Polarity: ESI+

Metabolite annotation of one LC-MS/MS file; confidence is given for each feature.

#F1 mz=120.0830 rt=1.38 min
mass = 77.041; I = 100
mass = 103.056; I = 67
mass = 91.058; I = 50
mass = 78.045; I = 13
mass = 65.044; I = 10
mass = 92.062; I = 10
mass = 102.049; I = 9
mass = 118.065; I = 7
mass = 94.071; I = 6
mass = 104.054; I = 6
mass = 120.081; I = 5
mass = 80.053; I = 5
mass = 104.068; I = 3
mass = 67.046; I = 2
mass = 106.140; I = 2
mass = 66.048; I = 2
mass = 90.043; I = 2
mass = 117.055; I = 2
The ion is C5H14NS+.
Peaks:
m/z 77.041 C3H9S+ (C2H5N lost)
m/z 91.058 C4H11S+ (CH3N lost)

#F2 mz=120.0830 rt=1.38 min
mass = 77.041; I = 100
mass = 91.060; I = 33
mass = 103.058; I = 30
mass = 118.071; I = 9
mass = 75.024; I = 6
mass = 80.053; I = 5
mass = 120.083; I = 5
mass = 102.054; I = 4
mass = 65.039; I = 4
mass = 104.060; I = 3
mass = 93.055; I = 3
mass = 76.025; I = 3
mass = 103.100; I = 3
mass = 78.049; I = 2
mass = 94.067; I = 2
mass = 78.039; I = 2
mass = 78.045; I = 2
The ion is C5H14NS+.
Peaks:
m/z 77.041 C3H9S+ (C2H5N lost)
m/z 103.058 C5H11S+ (NH3 lost)
m/z 120.083 C5H14NS+ (precursor)

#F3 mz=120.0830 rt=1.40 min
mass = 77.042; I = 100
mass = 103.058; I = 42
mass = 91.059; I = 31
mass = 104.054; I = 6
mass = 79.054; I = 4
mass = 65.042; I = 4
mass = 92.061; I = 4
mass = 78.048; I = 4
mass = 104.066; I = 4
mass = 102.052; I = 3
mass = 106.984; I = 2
The ion is C5H14NS+.
Peaks:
m/z 77.042 C3H9S+ (C2H5N lost)
m/z 103.058 C5H11S+ (NH3 lost)

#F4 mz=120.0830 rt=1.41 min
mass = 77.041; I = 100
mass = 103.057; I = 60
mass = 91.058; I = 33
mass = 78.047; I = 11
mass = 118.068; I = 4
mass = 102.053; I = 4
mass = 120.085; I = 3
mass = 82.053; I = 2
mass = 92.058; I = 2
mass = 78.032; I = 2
The ion is C5H14NS+.
Peaks:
m/z 77.041 C3H9S+ (C2H5N lost)
m/z 91.058 C4H11S+ (CH3N lost)
m/z 103.057 C5H11S+ (NH3 lost)
m/z 120.085 C5H14NS+ (precursor)

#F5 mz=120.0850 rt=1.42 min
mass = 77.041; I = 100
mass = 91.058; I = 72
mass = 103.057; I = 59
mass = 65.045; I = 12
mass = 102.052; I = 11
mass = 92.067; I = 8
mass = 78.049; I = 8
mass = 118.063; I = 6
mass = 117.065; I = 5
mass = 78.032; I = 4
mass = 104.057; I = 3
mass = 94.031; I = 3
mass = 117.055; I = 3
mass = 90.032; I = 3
The ion is C5H14NS+.
Peaks:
m/z 77.041 C3H9S+ (C2H5N lost)
m/z 91.058 C4H11S+ (CH3N lost)
m/z 103.057 C5H11S+ (NH3 lost)

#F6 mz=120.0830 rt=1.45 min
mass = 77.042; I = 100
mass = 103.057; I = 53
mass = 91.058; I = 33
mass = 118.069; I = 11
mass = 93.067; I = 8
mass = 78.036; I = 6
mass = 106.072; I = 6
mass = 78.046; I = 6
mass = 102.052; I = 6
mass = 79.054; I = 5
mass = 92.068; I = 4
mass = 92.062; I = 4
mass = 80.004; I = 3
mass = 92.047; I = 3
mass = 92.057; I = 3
The ion is C5H14NS+.
Peaks:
m/z 77.042 C3H9S+ (C2H5N lost)
m/z 91.058 C4H11S+ (CH3N lost)
m/z 103.057 C5H11S+ (NH3 lost)

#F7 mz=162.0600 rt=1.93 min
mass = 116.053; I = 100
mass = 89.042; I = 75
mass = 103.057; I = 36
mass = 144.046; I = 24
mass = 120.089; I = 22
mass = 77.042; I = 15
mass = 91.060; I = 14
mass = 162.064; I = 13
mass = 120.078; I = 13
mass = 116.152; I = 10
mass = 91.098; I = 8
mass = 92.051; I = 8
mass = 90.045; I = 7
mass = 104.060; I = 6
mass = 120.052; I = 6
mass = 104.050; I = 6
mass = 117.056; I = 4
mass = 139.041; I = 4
Ion C6H12NO2S+, likely [M+H]+ of C6H11NO2S; structure open.
Peaks:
m/z 77.042 C3H9S+ (C3H3NO2 lost)
m/z 89.042 C4H9S+ (C2H3NO2 lost)
m/z 103.057 C5H11S+ (CHNO2 lost)
m/z 116.053 C5H10NS+ (CH2O2 lost)

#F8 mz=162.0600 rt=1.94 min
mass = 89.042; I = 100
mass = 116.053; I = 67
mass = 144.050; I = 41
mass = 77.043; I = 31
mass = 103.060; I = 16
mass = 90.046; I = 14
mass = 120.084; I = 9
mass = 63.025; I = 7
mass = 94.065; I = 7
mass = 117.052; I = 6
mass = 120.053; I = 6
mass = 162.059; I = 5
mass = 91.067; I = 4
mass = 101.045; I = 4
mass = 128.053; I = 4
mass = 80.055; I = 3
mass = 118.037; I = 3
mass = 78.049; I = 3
Ion C6H12NO2S+, likely [M+H]+ of C6H11NO2S; structure open.
Peaks:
m/z 63.025 C2H7S+ (C4H5NO2 lost)
m/z 89.042 C4H9S+ (C2H3NO2 lost)
m/z 94.065 C6H8N+ (H4O2S lost)
m/z 116.053 C5H10NS+ (CH2O2 lost)
m/z 162.059 C6H12NO2S+ (precursor)

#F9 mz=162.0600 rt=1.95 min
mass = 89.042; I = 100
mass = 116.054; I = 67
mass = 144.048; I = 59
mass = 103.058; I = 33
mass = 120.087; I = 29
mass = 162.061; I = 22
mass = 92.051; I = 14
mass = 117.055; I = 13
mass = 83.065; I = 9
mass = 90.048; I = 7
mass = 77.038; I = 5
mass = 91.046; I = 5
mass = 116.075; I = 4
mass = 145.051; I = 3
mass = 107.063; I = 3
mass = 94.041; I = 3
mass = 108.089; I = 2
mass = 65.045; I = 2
Ion C6H12NO2S+, likely [M+H]+ of C6H11NO2S; structure open.
Peaks:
m/z 77.038 C6H5+ (H7NO2S lost)
m/z 89.042 C4H9S+ (C2H3NO2 lost)
m/z 103.058 C5H11S+ (CHNO2 lost)
m/z 144.048 C6H10NOS+ (H2O lost)

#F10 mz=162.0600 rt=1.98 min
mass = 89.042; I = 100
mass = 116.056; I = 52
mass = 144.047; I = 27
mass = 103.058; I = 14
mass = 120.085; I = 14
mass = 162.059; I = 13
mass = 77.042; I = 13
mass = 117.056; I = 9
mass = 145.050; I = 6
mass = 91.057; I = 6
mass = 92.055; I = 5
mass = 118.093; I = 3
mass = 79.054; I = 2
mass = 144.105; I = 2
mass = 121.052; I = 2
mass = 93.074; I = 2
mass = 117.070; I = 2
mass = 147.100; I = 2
Ion C6H12NO2S+, likely [M+H]+ of C6H11NO2S; structure open.
Peaks:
m/z 77.042 C3H9S+ (C3H3NO2 lost)
m/z 89.042 C4H9S+ (C2H3NO2 lost)
m/z 91.057 C4H11S+ (C2HNO2 lost)
m/z 103.058 C5H11S+ (CHNO2 lost)
m/z 144.047 C6H10NOS+ (H2O lost)
m/z 162.059 C6H12NO2S+ (precursor)

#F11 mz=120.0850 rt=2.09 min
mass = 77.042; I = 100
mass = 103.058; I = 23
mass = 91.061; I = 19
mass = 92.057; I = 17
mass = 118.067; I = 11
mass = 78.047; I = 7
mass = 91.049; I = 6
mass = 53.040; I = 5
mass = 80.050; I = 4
The ion is C5H14NS+.
Peaks:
m/z 77.042 C3H9S+ (C2H5N lost)
m/z 103.058 C5H11S+ (NH3 lost)

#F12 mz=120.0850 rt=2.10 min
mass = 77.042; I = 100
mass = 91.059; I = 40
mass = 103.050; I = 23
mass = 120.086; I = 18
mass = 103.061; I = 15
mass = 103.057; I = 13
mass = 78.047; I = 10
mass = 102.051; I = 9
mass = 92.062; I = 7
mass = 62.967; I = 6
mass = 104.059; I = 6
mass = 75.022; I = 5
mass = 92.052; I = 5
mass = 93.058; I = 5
The ion is C5H14NS+.
Peaks:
m/z 77.042 C3H9S+ (C2H5N lost)
m/z 91.059 C4H11S+ (CH3N lost)
m/z 92.052 C3H10NS+ (C2H4 lost)
m/z 103.057 C5H11S+ (NH3 lost)
